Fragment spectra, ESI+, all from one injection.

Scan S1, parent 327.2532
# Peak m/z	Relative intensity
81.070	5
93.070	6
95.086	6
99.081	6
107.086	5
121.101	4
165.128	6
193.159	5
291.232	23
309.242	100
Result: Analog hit: FA 18:2;O | [M+H]+ | delta +30.0106 | +CH2O. Likely C19H34O4, observed as [M+H]+. The formula is firmer than the structure. Retention 5.0 min.
Fragment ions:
- m/z 81.070 C6H9+
- m/z 93.070 C7H9+
- m/z 95.086 C7H11+
- m/z 99.081 C6H11O+
- m/z 107.086 C8H11+
- m/z 121.101 C9H13+
- m/z 165.128 C11H17O+
- m/z 193.159 C13H21O+
- m/z 291.232 C19H31O2+ loss of 2 H2O
- m/z 309.242 C19H33O3+ loss of H2O

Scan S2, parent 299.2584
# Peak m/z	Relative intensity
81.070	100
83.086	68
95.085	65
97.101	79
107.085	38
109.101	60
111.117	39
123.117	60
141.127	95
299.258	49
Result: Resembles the [M+H]+ spectrum of FA 18:2 (m/z 281.2475); the precursor differs by +H2O. That gives C18H35O3+. Most simply water added: a hydrated form, or a less dehydrated ion of the same compound, position undetermined. Treat the relationship as a lead only. Retention 5.9 min.
Fragment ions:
- m/z 81.070 C6H9+
- m/z 83.086 C6H11+
- m/z 95.085 C7H11+
- m/z 97.101 C7H13+
- m/z 107.085 C8H11+
- m/z 109.101 C8H13+
- m/z 111.117 C8H15+
- m/z 123.117 C9H15+
- m/z 141.127 C9H17O+
- m/z 299.258 C18H35O3+ precursor

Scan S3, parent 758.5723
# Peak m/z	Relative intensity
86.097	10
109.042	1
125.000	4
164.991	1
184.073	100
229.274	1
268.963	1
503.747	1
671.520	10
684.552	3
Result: phosphatidylcholine; PC 34:2; C42H80NO8P; [M+H]+. Retention 7.8 min.
Fragment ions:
- m/z 86.097 C5H12N+
- m/z 125.000 C2H6O4P+
- m/z 184.073 C5H15NO4P+

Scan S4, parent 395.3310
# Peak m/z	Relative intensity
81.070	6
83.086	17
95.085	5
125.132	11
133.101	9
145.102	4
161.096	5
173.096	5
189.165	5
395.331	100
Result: The ion is C28H43O+. Retention 10.4 min.
Fragment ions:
- m/z 81.070 C6H9+
- m/z 83.086 C6H11+
- m/z 95.085 C7H11+
- m/z 125.132 C9H17+
- m/z 133.101 C10H13+
- m/z 145.102 C11H13+
- m/z 161.096 C11H13O+
- m/z 173.096 C12H13O+
- m/z 189.165 C14H21+
- m/z 395.331 C28H43O+ precursor

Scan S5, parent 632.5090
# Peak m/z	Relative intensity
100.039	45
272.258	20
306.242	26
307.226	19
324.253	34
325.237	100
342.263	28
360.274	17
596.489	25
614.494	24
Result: C35H70NO8+; most likely C35H69NO8 as [M+H]+. No structure assigned. Retention 9.2 min.
Fragment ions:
- m/z 100.039 C4H6NO2+
- m/z 272.258 C16H34NO2+
- m/z 306.242 C19H32NO2+
- m/z 307.226 C19H31O3+
- m/z 324.253 C19H34NO3+
- m/z 325.237 C19H33O4+
- m/z 342.263 C19H36NO4+
- m/z 360.274 C19H38NO5+
- m/z 596.489 C35H66NO6+ loss of 2 H2O

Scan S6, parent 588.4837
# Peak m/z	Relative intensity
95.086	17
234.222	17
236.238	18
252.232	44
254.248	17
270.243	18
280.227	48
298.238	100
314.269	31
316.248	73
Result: C33H66NO7+; most likely C33H65NO7 as [M+H]+. No structure assigned. Retention 9.6 min.
Fragment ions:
- m/z 95.086 C7H11+
- m/z 234.222 C16H28N+
- m/z 236.238 C16H30N+
- m/z 252.232 C16H30NO+
- m/z 254.248 C16H32NO+
- m/z 270.243 C16H32NO2+
- m/z 280.227 C17H30NO2+
- m/z 298.238 C17H32NO3+
- m/z 314.269 C18H36NO3+
- m/z 316.248 C17H34NO4+

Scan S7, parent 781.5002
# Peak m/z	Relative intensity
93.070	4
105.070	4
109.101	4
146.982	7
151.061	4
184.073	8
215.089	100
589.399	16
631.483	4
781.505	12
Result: C48H70NaO7+; most likely C48H70O7 as [M+Na]+. No structure assigned. Retention 8.1 min.
Candidates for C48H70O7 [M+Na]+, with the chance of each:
- 43% Myxol 2'-(2,4-di-O-methyl-fucoside), COC1C(C)OC(OC(C=CC(C)=CC=CC(C)=CC=CC(C)=CC=CC=C(C)C=CC=C(C)C=CC2=C(C)CC(O)CC2(C)C)C(C)(C)O)C(OC)C1O
- 57% other
Fragment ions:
- m/z 93.070 C7H9+
- m/z 105.070 C8H9+
- m/z 109.101 C8H13+
- m/z 215.089 C8H16NaO5+
- m/z 589.399 C40H54NaO2+
- m/z 781.505 C48H70NaO7+ precursor

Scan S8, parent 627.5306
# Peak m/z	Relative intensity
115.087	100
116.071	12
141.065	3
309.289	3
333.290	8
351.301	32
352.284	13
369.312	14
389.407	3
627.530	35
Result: C36H71N2O6+; most likely C36H70N2O6 as [M+H]+. No structure assigned. Likely class: Carboxylic acids and derivatives. Retention 8.4 min.
Fragment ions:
- m/z 115.087 C5H11N2O+
- m/z 116.071 C5H10NO2+
- m/z 333.290 C21H37N2O+
- m/z 351.301 C21H39N2O2+
- m/z 352.284 C21H38NO3+
- m/z 369.312 C21H41N2O3+
- m/z 627.530 C36H71N2O6+ precursor

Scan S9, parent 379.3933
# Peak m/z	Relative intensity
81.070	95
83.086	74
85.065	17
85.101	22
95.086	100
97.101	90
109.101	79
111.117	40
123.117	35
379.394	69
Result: The ion is C26H51O+. Retention 6.1 min.
Fragment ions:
- m/z 81.070 C6H9+
- m/z 83.086 C6H11+
- m/z 85.065 C5H9O+
- m/z 85.101 C6H13+
- m/z 95.086 C7H11+
- m/z 97.101 C7H13+
- m/z 109.101 C8H13+
- m/z 111.117 C8H15+
- m/z 123.117 C9H15+
- m/z 379.394 C26H51O+ precursor

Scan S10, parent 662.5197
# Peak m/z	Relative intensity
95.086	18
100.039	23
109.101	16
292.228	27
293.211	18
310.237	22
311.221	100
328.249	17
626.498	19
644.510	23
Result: C36H72NO9+; most likely C36H71NO9 as [M+H]+. No structure assigned. Retention 8.3 min.
Fragment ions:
- m/z 95.086 C7H11+
- m/z 100.039 C4H6NO2+
- m/z 109.101 C8H13+
- m/z 292.228 C18H30NO2+
- m/z 293.211 C18H29O3+
- m/z 310.237 C18H32NO3+
- m/z 311.221 C18H31O4+
- m/z 328.249 C18H34NO4+
- m/z 626.498 C36H68NO7+ loss of 2 H2O
- m/z 644.510 C36H70NO8+ loss of H2O

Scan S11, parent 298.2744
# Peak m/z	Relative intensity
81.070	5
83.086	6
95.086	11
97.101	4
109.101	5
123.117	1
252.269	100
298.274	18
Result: C18H36NO2+; most likely C18H35NO2 as [M+H]+. No structure assigned. Retention 4.6 min.
Candidates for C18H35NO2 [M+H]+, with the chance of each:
- 41% 2-aminooctadec-9-enoic acid, CCCCCCCCC=CCCCCCCC(N)C(=O)O
- 6% 6-dodecylpiperidine-2-carboxylic acid, CCCCCCCCCCCCC1CCCC(C(=O)O)N1
- 53% other
Fragment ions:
- m/z 81.070 C6H9+
- m/z 83.086 C6H11+
- m/z 95.086 C7H11+
- m/z 97.101 C7H13+
- m/z 109.101 C8H13+
- m/z 252.269 C17H34N+ loss of CH2O2
- m/z 298.274 C18H36NO2+ precursor

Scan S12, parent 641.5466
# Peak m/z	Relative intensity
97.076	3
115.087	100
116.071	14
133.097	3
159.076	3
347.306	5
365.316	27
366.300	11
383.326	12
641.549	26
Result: C37H73N2O6+; most likely C37H72N2O6 as [M+H]+. No structure assigned. Retention 8.8 min.
Candidates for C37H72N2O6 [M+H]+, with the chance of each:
- 12% CC(C)CCCCCCCCCCCC(CC(=O)NC(CCCN)C(=O)O)OC(=O)CC(O)CCCCCCCCCC(C)C (in silico)
- 4% CC(C)CCCCCCCCCCCC(O)CC(=O)NC(CCCN)C(=O)OC(CCCCCCCCCC(C)C)CC(=O)O (in silico)
- 84% other
Fragment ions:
- m/z 115.087 C5H11N2O+
- m/z 116.071 C5H10NO2+
- m/z 347.306 C22H39N2O+
- m/z 365.316 C22H41N2O2+
- m/z 366.300 C22H40NO3+
- m/z 383.326 C22H43N2O3+
- m/z 641.549 C37H73N2O6+ precursor

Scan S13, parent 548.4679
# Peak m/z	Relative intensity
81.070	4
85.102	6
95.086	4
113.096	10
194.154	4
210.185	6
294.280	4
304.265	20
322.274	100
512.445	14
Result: Best ion formula, uncertain: C34H62NO4+. Retention 10.3 min.
Fragment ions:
- m/z 81.070 C6H9+
- m/z 85.102 C6H13+
- m/z 95.086 C7H11+
- m/z 113.096 C7H13O+
- m/z 194.154 C12H20NO+
- m/z 210.185 C13H24NO+
- m/z 294.280 C19H36NO+
- m/z 304.265 C20H34NO+
- m/z 322.274 C20H36NO2+
- m/z 512.445 C34H58NO2+ loss of 2 H2O

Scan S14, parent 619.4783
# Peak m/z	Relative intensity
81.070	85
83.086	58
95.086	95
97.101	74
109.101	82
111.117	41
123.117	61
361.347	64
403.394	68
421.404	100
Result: C34H67O9+; most likely C34H66O9 as [M+H]+. No structure assigned. Retention 5.7 min.
Fragment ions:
- m/z 81.070 C6H9+
- m/z 83.086 C6H11+
- m/z 95.086 C7H11+
- m/z 97.101 C7H13+
- m/z 109.101 C8H13+
- m/z 111.117 C8H15+
- m/z 123.117 C9H15+
- m/z 421.404 C28H53O2+

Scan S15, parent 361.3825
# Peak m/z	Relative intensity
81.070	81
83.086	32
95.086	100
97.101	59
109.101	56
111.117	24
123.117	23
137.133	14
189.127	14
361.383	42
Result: The ion is C26H49+. Retention 6.1 min.
Fragment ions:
- m/z 81.070 C6H9+
- m/z 83.086 C6H11+
- m/z 95.086 C7H11+
- m/z 97.101 C7H13+
- m/z 109.101 C8H13+
- m/z 111.117 C8H15+
- m/z 123.117 C9H15+
- m/z 137.133 C10H17+
- m/z 361.383 C26H49+ precursor

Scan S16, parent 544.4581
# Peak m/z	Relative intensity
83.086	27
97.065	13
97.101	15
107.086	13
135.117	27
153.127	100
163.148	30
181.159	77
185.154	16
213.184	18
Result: C31H62NO6+; most likely C31H58O6 as [M+NH4]+. No structure assigned. Likely class: Fatty Acyls. Retention 10.9 min.
Fragment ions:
- m/z 83.086 C6H11+
- m/z 97.065 C6H9O+
- m/z 97.101 C7H13+
- m/z 107.086 C8H11+
- m/z 135.117 C10H15+
- m/z 153.127 C10H17O+
- m/z 163.148 C12H19+
- m/z 181.159 C12H21O+
- m/z 185.154 C11H21O2+
- m/z 213.184 C13H25O2+

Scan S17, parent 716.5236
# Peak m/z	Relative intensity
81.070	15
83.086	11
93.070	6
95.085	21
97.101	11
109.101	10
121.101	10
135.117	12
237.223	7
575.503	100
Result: The ion is C39H75NO8P+. Retention 9.0 min.
Fragment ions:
- m/z 81.070 C6H9+
- m/z 83.086 C6H11+
- m/z 93.070 C7H9+
- m/z 95.085 C7H11+
- m/z 97.101 C7H13+
- m/z 109.101 C8H13+
- m/z 121.101 C9H13+
- m/z 135.117 C10H15+
- m/z 575.503 C37H67O4+

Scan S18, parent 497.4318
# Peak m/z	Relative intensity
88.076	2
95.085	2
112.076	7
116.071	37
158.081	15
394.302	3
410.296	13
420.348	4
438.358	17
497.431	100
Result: Best ion formula, uncertain: C29H57N2O4+. Retention 5.3 min.
Candidates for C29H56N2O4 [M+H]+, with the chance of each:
- 35% 2,5-bis(dodecanoylamino)pentanoic acid, CCCCCCCCCCCC(=O)NCCCC(NC(=O)CCCCCCCCCCC)C(=O)O
- 65% other
Fragment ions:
- m/z 88.076 C4H10NO+
- m/z 95.085 C7H11+
- m/z 112.076 C6H10NO+
- m/z 116.071 C5H10NO2+
- m/z 158.081 C7H12NO3+
- m/z 420.348 C26H46NO3+ loss of C3H11NO
- m/z 438.358 C26H48NO4+ loss of C3H9N
- m/z 497.431 C29H57N2O4+ precursor

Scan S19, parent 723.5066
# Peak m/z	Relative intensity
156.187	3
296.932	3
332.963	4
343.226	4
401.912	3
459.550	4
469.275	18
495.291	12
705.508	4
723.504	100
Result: Unknown. Retention 10.5 min.

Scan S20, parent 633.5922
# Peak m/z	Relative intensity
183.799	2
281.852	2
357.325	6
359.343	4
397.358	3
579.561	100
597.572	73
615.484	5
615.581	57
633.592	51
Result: Best ion formula, uncertain: C40H77N2O3+. Retention 11.5 min.
Fragment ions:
- m/z 359.343 C24H43N2+
- m/z 579.561 C40H71N2+ loss of 3 H2O
- m/z 597.572 C40H73N2O+ loss of 2 H2O
- m/z 615.581 C40H75N2O2+ loss of H2O
- m/z 633.592 C40H77N2O3+ precursor

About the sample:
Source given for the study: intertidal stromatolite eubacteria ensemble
Acquired on: Q Exactive
Preparation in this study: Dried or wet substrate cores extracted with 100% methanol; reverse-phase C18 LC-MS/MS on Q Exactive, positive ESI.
Material: stromatolite substrate core
Core depth: top
Setting: Inflow of pool
Time: day 2
Extract: methanol (100%)
Method: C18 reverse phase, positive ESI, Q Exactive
Study: South African (Nov 2018) and San Diego (Jan 2019) stromatolites tissue/substrate only ESI+
Accession: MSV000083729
